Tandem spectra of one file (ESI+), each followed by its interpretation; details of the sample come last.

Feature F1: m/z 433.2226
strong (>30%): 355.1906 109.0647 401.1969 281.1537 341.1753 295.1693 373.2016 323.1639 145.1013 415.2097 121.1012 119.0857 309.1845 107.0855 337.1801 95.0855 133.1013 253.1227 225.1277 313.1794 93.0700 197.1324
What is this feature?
No confident match or formula. Eluted at 9.5 min.

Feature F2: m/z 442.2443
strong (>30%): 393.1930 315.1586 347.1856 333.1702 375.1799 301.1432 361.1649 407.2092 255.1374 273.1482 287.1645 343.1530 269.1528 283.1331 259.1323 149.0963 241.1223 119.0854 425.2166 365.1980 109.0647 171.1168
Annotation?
C22H36NO8+; most likely C22H32O8 as [M+NH4]+. No structure assigned. Eluted at 9.6 min.
Assigned peaks: m/z 109.0647 C7H9O+; m/z 119.0854 C9H11+; m/z 149.0963 C10H13O+; m/z 171.1168 C13H15+; m/z 241.1223 C16H17O2+; m/z 315.1586 C19H23O4+; m/z 333.1702 C19H25O5+; m/z 343.1530 C20H23O5+; m/z 347.1856 C20H27O5+; m/z 361.1649 C20H25O6+; m/z 375.1799 C21H27O6+; m/z 393.1930 C21H29O7+; m/z 425.2166 C22H33O8+

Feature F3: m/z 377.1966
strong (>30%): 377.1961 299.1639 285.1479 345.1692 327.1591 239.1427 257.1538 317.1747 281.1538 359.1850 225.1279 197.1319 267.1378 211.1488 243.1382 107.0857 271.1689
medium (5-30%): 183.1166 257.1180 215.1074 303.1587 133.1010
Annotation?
C21H29O6+; most likely C21H28O6 as [M+H]+. No structure assigned. Eluted at 9.6 min.
Assigned peaks: m/z 107.0857 C8H11+; m/z 133.1010 C10H13+; m/z 183.1166 C14H15+; m/z 197.1319 C15H17+; m/z 211.1488 C16H19+; m/z 215.1074 C14H15O2+; m/z 225.1279 C16H17O+; m/z 239.1427 C17H19O+; m/z 243.1382 C16H19O2+; m/z 257.1180 C16H17O3+; m/z 257.1538 C17H21O2+; m/z 267.1378 C18H19O2+; m/z 271.1689 C18H23O2+; m/z 281.1538 C19H21O2+; m/z 285.1479 C18H21O3+; m/z 299.1639 C19H23O3+; m/z 303.1587 C18H23O4+; m/z 317.1747 C19H25O4+; m/z 327.1591 C20H23O4+; m/z 345.1692 C20H25O5+; m/z 359.1850 C21H27O5+; m/z 377.1961 C21H29O6+ precursor

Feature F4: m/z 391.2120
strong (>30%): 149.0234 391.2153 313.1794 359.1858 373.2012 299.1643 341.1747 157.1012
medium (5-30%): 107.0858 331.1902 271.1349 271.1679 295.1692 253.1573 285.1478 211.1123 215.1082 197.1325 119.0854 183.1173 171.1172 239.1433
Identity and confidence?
Not annotated. Eluted at 9.6 min.

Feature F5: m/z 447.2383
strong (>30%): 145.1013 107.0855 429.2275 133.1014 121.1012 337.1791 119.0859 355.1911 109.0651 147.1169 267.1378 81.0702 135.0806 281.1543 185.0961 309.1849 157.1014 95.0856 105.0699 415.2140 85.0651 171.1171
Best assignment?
The ion is C25H35O7+. Eluted at 9.7 min.
Assigned peaks: m/z 81.0702 C6H9+; m/z 85.0651 C5H9O+; m/z 95.0856 C7H11+; m/z 105.0699 C8H9+; m/z 107.0855 C8H11+; m/z 109.0651 C7H9O+; m/z 119.0859 C9H11+; m/z 121.1012 C9H13+; m/z 133.1014 C10H13+; m/z 135.0806 C9H11O+; m/z 145.1013 C11H13+; m/z 147.1169 C11H15+; m/z 157.1014 C12H13+; m/z 171.1171 C13H15+; m/z 185.0961 C13H13O+; m/z 267.1378 C18H19O2+; m/z 281.1543 C19H21O2+; m/z 309.1849 C21H25O2+; m/z 337.1791 C22H25O3+; m/z 355.1911 C22H27O4+; m/z 429.2275 C25H33O6+
Structure candidates for C25H34O7 [M+H]+, most likely first: C=C1C2CCC3(C)C(C(C)=O)OC(=O)CC13OC1CC(=O)C(C)(C)C(CC(=O)OC)C12C 0.08; Atranone U, COC1(C)OC2C(C)=CCC3=C(C(C)C)C(O)C(=O)OC3(C)CCC(C)=C3OC(=O)C1C32 0.07; Atranone B, COC1=C(C(C)C)C2CC=C(C)C3OC(C)(O)C4C(=O)OC(=C(C)CCC2(C)OC1=O)C34 0.03; something else 0.82

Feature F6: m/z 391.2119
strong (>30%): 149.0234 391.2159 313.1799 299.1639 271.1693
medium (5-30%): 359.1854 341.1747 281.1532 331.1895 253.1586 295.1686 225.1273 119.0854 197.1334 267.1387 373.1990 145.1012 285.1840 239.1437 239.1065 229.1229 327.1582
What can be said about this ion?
No annotation. Eluted at 9.7 min.

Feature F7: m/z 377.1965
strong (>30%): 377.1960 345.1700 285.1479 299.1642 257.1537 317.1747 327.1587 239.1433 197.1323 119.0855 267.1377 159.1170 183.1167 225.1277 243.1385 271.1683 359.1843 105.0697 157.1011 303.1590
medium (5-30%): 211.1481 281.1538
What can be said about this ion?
C21H29O6+; most likely C21H28O6 as [M+H]+. No structure assigned. Eluted at 9.7 min.
Assigned peaks: m/z 105.0697 C8H9+; m/z 119.0855 C9H11+; m/z 157.1011 C12H13+; m/z 159.1170 C12H15+; m/z 183.1167 C14H15+; m/z 197.1323 C15H17+; m/z 211.1481 C16H19+; m/z 225.1277 C16H17O+; m/z 239.1433 C17H19O+; m/z 243.1385 C16H19O2+; m/z 257.1537 C17H21O2+; m/z 267.1377 C18H19O2+; m/z 271.1683 C18H23O2+; m/z 281.1538 C19H21O2+; m/z 285.1479 C18H21O3+; m/z 299.1642 C19H23O3+; m/z 303.1590 C18H23O4+; m/z 317.1747 C19H25O4+; m/z 327.1587 C20H23O4+; m/z 345.1700 C20H25O5+; m/z 359.1843 C21H27O5+; m/z 377.1960 C21H29O6+ precursor

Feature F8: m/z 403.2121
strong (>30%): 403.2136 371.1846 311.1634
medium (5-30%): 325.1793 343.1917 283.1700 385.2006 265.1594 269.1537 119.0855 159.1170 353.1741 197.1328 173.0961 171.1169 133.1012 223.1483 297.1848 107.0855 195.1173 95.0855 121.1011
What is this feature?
The ion is C23H31O6+. Eluted at 9.7 min.
Assigned peaks: m/z 95.0855 C7H11+; m/z 107.0855 C8H11+; m/z 119.0855 C9H11+; m/z 121.1011 C9H13+; m/z 133.1012 C10H13+; m/z 159.1170 C12H15+; m/z 171.1169 C13H15+; m/z 173.0961 C12H13O+; m/z 195.1173 C15H15+; m/z 197.1328 C15H17+; m/z 223.1483 C17H19+; m/z 265.1594 C19H21O+; m/z 269.1537 C18H21O2+; m/z 283.1700 C19H23O2+; m/z 297.1848 C20H25O2+; m/z 311.1634 C20H23O3+; m/z 325.1793 C21H25O3+; m/z 343.1917 C21H27O4+; m/z 353.1741 C22H25O4+; m/z 371.1846 C22H27O5+; m/z 385.2006 C23H29O5+; m/z 403.2136 C23H31O6+ precursor

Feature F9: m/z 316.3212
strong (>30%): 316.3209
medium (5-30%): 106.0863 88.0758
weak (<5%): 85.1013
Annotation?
The ion is C19H42NO2+. Eluted at 9.7 min.
Assigned peaks: m/z 85.1013 C6H13+; m/z 316.3209 C19H42NO2+ precursor

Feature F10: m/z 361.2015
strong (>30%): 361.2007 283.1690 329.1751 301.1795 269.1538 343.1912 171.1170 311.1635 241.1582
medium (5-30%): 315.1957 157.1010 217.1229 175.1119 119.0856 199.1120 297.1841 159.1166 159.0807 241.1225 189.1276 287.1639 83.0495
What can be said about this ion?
The ion is C21H29O5+. Eluted at 9.7 min.
Assigned peaks: m/z 83.0495 C5H7O+; m/z 119.0856 C9H11+; m/z 157.1010 C12H13+; m/z 159.0807 C11H11O+; m/z 159.1166 C12H15+; m/z 171.1170 C13H15+; m/z 175.1119 C12H15O+; m/z 189.1276 C13H17O+; m/z 199.1120 C14H15O+; m/z 217.1229 C14H17O2+; m/z 241.1225 C16H17O2+; m/z 241.1582 C17H21O+; m/z 269.1538 C18H21O2+; m/z 283.1690 C19H23O2+; m/z 287.1639 C18H23O3+; m/z 297.1841 C20H25O2+; m/z 301.1795 C19H25O3+; m/z 311.1635 C20H23O3+; m/z 315.1957 C20H27O3+; m/z 329.1751 C20H25O4+; m/z 343.1912 C21H27O4+; m/z 361.2007 C21H29O5+ precursor

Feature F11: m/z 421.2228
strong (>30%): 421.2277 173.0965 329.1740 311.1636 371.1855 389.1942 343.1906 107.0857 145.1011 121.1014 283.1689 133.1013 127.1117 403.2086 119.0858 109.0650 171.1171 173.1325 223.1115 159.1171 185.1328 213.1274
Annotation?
Unknown. Eluted at 9.7 min.

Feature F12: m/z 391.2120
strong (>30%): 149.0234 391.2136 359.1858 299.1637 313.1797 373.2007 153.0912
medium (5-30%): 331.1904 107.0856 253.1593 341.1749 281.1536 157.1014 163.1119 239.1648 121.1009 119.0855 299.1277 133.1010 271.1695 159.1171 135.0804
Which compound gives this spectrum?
The ion is C22H31O6+. Eluted at 9.8 min.
Assigned peaks: m/z 107.0856 C8H11+; m/z 119.0855 C9H11+; m/z 121.1009 C9H13+; m/z 133.1010 C10H13+; m/z 135.0804 C9H11O+; m/z 149.0234 C8H5O3+; m/z 153.0912 C9H13O2+; m/z 157.1014 C12H13+; m/z 159.1171 C12H15+; m/z 163.1119 C11H15O+; m/z 239.1648 C14H23O3+; m/z 253.1593 C18H21O+; m/z 271.1695 C18H23O2+; m/z 281.1536 C19H21O2+; m/z 299.1637 C19H23O3+; m/z 313.1797 C20H25O3+; m/z 331.1904 C20H27O4+; m/z 341.1749 C21H25O4+; m/z 359.1858 C21H27O5+; m/z 373.2007 C22H29O5+; m/z 391.2136 C22H31O6+ precursor

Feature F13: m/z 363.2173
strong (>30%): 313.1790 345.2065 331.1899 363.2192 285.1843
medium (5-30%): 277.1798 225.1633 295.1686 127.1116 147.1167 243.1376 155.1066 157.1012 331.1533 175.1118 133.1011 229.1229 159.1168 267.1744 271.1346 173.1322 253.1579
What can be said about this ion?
The ion is C21H31O5+. Eluted at 9.8 min.
Assigned peaks: m/z 127.1116 C8H15O+; m/z 133.1011 C10H13+; m/z 147.1167 C11H15+; m/z 155.1066 C9H15O2+; m/z 157.1012 C12H13+; m/z 159.1168 C12H15+; m/z 173.1322 C13H17+; m/z 175.1118 C12H15O+; m/z 225.1633 C17H21+; m/z 229.1229 C15H17O2+; m/z 243.1376 C16H19O2+; m/z 253.1579 C18H21O+; m/z 267.1744 C19H23O+; m/z 277.1798 C17H25O3+; m/z 285.1843 C19H25O2+; m/z 295.1686 C20H23O2+; m/z 313.1790 C20H25O3+; m/z 331.1899 C20H27O4+; m/z 345.2065 C21H29O4+; m/z 363.2192 C21H31O5+ precursor

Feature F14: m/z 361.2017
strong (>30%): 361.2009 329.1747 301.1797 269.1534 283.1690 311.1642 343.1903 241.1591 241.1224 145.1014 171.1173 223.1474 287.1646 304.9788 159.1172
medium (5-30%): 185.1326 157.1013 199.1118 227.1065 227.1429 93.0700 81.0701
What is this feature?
The ion is C21H29O5+. Eluted at 9.9 min.
Assigned peaks: m/z 81.0701 C6H9+; m/z 93.0700 C7H9+; m/z 145.1014 C11H13+; m/z 157.1013 C12H13+; m/z 159.1172 C12H15+; m/z 171.1173 C13H15+; m/z 185.1326 C14H17+; m/z 199.1118 C14H15O+; m/z 223.1474 C17H19+; m/z 227.1065 C15H15O2+; m/z 227.1429 C16H19O+; m/z 241.1224 C16H17O2+; m/z 241.1591 C17H21O+; m/z 269.1534 C18H21O2+; m/z 283.1690 C19H23O2+; m/z 287.1646 C18H23O3+; m/z 301.1797 C19H25O3+; m/z 311.1642 C20H23O3+; m/z 329.1747 C20H25O4+; m/z 343.1903 C21H27O4+; m/z 361.2009 C21H29O5+ precursor

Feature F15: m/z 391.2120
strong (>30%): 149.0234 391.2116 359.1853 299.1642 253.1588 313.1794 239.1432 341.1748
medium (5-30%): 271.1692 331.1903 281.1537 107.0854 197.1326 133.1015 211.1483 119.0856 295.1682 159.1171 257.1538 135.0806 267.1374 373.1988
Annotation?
The ion is C22H31O6+. Eluted at 9.9 min.
Assigned peaks: m/z 107.0854 C8H11+; m/z 119.0856 C9H11+; m/z 133.1015 C10H13+; m/z 135.0806 C9H11O+; m/z 149.0234 C8H5O3+; m/z 159.1171 C12H15+; m/z 197.1326 C15H17+; m/z 211.1483 C16H19+; m/z 239.1432 C17H19O+; m/z 253.1588 C18H21O+; m/z 257.1538 C17H21O2+; m/z 271.1692 C18H23O2+; m/z 281.1537 C19H21O2+; m/z 295.1682 C20H23O2+; m/z 299.1642 C19H23O3+; m/z 313.1794 C20H25O3+; m/z 331.1903 C20H27O4+; m/z 341.1748 C21H25O4+; m/z 359.1853 C21H27O5+; m/z 373.1988 C22H29O5+; m/z 391.2116 C22H31O6+ precursor

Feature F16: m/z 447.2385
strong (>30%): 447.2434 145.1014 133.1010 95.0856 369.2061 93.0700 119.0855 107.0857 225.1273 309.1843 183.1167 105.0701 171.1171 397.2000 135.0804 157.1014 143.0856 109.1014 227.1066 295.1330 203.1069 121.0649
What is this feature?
The ion is C25H35O7+. Eluted at 9.9 min.
Assigned peaks: m/z 93.0700 C7H9+; m/z 95.0856 C7H11+; m/z 105.0701 C8H9+; m/z 107.0857 C8H11+; m/z 109.1014 C8H13+; m/z 119.0855 C9H11+; m/z 121.0649 C8H9O+; m/z 133.1010 C10H13+; m/z 135.0804 C9H11O+; m/z 143.0856 C11H11+; m/z 145.1014 C11H13+; m/z 157.1014 C12H13+; m/z 171.1171 C13H15+; m/z 183.1167 C14H15+; m/z 203.1069 C13H15O2+; m/z 225.1273 C16H17O+; m/z 227.1066 C15H15O2+; m/z 309.1843 C21H25O2+; m/z 369.2061 C23H29O4+; m/z 397.2000 C24H29O5+

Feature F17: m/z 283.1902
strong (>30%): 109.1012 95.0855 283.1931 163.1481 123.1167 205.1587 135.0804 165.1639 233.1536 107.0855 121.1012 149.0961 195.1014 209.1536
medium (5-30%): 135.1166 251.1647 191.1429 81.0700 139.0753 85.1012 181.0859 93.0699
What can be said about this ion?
No confident match or formula. Eluted at 10.1 min.

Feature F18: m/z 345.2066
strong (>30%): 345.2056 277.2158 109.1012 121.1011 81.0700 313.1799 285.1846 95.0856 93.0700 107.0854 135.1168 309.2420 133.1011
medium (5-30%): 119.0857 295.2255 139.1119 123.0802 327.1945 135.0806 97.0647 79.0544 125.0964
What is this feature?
The ion is C21H29O4+. Eluted at 10.1 min.
Assigned peaks: m/z 79.0544 C6H7+; m/z 81.0700 C6H9+; m/z 93.0700 C7H9+; m/z 95.0856 C7H11+; m/z 97.0647 C6H9O+; m/z 107.0854 C8H11+; m/z 109.1012 C8H13+; m/z 119.0857 C9H11+; m/z 121.1011 C9H13+; m/z 123.0802 C8H11O+; m/z 125.0964 C8H13O+; m/z 133.1011 C10H13+; m/z 135.0806 C9H11O+; m/z 135.1168 C10H15+; m/z 139.1119 C9H15O+; m/z 285.1846 C19H25O2+; m/z 313.1799 C20H25O3+; m/z 327.1945 C21H27O3+; m/z 345.2056 C21H29O4+ precursor

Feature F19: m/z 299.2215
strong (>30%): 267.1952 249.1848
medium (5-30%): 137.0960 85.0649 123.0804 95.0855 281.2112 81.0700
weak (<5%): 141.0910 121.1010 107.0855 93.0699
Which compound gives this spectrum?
C17H31O4+; most likely C17H30O4 as [M+H]+. No structure assigned. Eluted at 10.2 min.
Assigned peaks: m/z 81.0700 C6H9+; m/z 85.0649 C5H9O+; m/z 95.0855 C7H11+; m/z 121.1010 C9H13+; m/z 123.0804 C8H11O+; m/z 137.0960 C9H13O+; m/z 141.0910 C8H13O2+; m/z 249.1848 C16H25O2+; m/z 267.1952 C16H27O3+; m/z 281.2112 C17H29O3+

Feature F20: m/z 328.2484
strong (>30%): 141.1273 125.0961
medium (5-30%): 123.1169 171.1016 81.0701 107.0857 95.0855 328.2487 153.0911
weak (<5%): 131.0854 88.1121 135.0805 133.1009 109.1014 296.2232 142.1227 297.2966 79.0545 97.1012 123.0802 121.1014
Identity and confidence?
C18H34NO4+; most likely C18H30O4 as [M+NH4]+. No structure assigned. Eluted at 10.2 min.
Assigned peaks: m/z 81.0701 C6H9+; m/z 95.0855 C7H11+; m/z 107.0857 C8H11+; m/z 109.1014 C8H13+; m/z 123.1169 C9H15+; m/z 125.0961 C8H13O+; m/z 131.0854 C10H11+; m/z 133.1009 C10H13+; m/z 135.0805 C9H11O+; m/z 141.1273 C9H17O+; m/z 153.0911 C9H13O2+; m/z 171.1016 C9H15O3+; m/z 328.2487 C18H34NO4+ precursor

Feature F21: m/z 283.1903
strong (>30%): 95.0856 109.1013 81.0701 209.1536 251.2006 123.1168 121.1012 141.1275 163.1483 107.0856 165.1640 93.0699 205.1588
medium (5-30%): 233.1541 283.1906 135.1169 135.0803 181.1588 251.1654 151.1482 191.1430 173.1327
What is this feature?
The ion is C16H27O4+. Eluted at 10.2 min.
Assigned peaks: m/z 81.0701 C6H9+; m/z 93.0699 C7H9+; m/z 95.0856 C7H11+; m/z 107.0856 C8H11+; m/z 109.1013 C8H13+; m/z 121.1012 C9H13+; m/z 123.1168 C9H15+; m/z 135.0803 C9H11O+; m/z 135.1169 C10H15+; m/z 141.1275 C9H17O+; m/z 151.1482 C11H19+; m/z 163.1483 C12H19+; m/z 165.1640 C12H21+; m/z 173.1327 C13H17+; m/z 181.1588 C12H21O+; m/z 191.1430 C13H19O+; m/z 205.1588 C14H21O+; m/z 209.1536 C13H21O2+; m/z 233.1541 C15H21O2+; m/z 251.1654 C15H23O3+; m/z 283.1906 C16H27O4+ precursor

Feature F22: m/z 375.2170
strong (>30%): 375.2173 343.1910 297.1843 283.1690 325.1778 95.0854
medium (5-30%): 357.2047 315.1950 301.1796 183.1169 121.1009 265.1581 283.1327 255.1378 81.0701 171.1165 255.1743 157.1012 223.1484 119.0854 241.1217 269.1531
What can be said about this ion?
The ion is C22H31O5+. Eluted at 10.2 min.
Assigned peaks: m/z 81.0701 C6H9+; m/z 95.0854 C7H11+; m/z 119.0854 C9H11+; m/z 121.1009 C9H13+; m/z 157.1012 C12H13+; m/z 171.1165 C13H15+; m/z 183.1169 C14H15+; m/z 223.1484 C17H19+; m/z 241.1217 C16H17O2+; m/z 255.1378 C17H19O2+; m/z 255.1743 C18H23O+; m/z 265.1581 C19H21O+; m/z 269.1531 C18H21O2+; m/z 283.1690 C19H23O2+; m/z 297.1843 C20H25O2+; m/z 301.1796 C19H25O3+; m/z 315.1950 C20H27O3+; m/z 343.1910 C21H27O4+; m/z 357.2047 C22H29O4+; m/z 375.2173 C22H31O5+ precursor

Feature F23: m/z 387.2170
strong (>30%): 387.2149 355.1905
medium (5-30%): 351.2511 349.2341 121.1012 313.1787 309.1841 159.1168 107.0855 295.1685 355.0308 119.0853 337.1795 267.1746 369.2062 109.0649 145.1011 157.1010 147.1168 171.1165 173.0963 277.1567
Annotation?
The ion is C23H31O5+. Eluted at 10.3 min.
Assigned peaks: m/z 107.0855 C8H11+; m/z 109.0649 C7H9O+; m/z 119.0853 C9H11+; m/z 121.1012 C9H13+; m/z 145.1011 C11H13+; m/z 147.1168 C11H15+; m/z 157.1010 C12H13+; m/z 159.1168 C12H15+; m/z 171.1165 C13H15+; m/z 173.0963 C12H13O+; m/z 267.1746 C19H23O+; m/z 295.1685 C20H23O2+; m/z 309.1841 C21H25O2+; m/z 313.1787 C20H25O3+; m/z 337.1795 C22H25O3+; m/z 355.1905 C22H27O4+; m/z 369.2062 C23H29O4+; m/z 387.2149 C23H31O5+ precursor

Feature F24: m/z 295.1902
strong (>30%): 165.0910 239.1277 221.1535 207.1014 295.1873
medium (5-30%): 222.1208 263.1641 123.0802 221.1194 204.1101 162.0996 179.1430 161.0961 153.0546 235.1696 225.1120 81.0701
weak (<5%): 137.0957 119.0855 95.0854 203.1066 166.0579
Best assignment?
C17H27O4+; most likely C17H26O4 as [M+H]+. No structure assigned. Eluted at 10.4 min.
Assigned peaks: m/z 81.0701 C6H9+; m/z 95.0854 C7H11+; m/z 119.0855 C9H11+; m/z 123.0802 C8H11O+; m/z 137.0957 C9H13O+; m/z 153.0546 C8H9O3+; m/z 161.0961 C11H13O+; m/z 165.0910 C10H13O2+; m/z 179.1430 C12H19O+; m/z 207.1014 C12H15O3+; m/z 221.1535 C14H21O2+; m/z 225.1120 C12H17O4+; m/z 235.1696 C15H23O2+; m/z 239.1277 C13H19O4+; m/z 263.1641 C16H23O3+; m/z 295.1873 C17H27O4+ precursor

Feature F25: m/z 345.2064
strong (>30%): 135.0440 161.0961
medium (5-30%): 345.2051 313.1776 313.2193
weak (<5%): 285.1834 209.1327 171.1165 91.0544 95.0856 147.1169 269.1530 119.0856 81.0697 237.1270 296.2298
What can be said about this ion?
The ion is C21H29O4+. Eluted at 10.5 min.
Assigned peaks: m/z 135.0440 C8H7O2+; m/z 161.0961 C11H13O+; m/z 209.1327 C16H17+; m/z 285.1834 C19H25O2+; m/z 345.2051 C21H29O4+ precursor

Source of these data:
Source given for the study: environmental samples
Instrument: Q Exactive
Study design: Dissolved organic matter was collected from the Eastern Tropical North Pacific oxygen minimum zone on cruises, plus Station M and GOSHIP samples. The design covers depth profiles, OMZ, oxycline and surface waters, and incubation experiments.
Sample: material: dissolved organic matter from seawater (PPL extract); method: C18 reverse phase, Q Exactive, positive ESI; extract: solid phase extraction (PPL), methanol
Dataset: Lab ETNP 2017 and 2018
